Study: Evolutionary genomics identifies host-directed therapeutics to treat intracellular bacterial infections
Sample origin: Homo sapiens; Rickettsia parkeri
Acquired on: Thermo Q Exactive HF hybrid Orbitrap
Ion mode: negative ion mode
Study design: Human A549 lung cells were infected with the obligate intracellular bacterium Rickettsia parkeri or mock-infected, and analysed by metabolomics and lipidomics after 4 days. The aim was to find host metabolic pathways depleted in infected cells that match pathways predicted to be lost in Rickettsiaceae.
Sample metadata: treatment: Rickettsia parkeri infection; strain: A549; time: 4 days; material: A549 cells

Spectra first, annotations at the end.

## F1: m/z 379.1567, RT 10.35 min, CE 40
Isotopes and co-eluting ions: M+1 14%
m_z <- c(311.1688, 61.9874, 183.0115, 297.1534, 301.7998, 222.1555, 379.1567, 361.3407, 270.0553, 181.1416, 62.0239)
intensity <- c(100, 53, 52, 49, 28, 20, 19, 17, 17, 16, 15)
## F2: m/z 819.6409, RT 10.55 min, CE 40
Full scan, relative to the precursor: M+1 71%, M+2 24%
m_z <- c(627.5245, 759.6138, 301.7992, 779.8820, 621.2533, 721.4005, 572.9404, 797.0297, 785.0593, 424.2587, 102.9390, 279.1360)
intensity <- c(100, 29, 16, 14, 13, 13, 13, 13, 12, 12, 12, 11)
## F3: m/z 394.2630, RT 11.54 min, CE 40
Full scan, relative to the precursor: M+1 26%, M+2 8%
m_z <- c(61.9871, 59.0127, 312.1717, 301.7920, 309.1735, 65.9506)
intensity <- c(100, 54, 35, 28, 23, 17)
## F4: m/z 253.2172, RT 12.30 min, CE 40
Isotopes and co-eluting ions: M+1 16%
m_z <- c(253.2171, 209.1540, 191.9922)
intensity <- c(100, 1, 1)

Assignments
F1 (379.1567): Composition C18H28NaO5S-; not identified further. Likely class: Benzene and substituted derivatives. This ion alone may not settle the call. Estimated probability 0.90.
Assigned peaks: 183.0115: C8H7O3S-; 297.1534: C16H25O3S- (C2H3NaO2 lost); 311.1688: C17H27O3S- (CHNaO2 lost); 379.1567: C18H28NaO5S- (precursor)
F2 (819.6409): No confident match or formula.
F3 (394.2630): Unassigned.
F4 (253.2172): Composition C16H29O2-; not identified further. Estimated probability 1.00.
Assigned peaks: 209.1540: C13H21O2- (C3H8 lost); 253.2171: C16H29O2- (precursor)
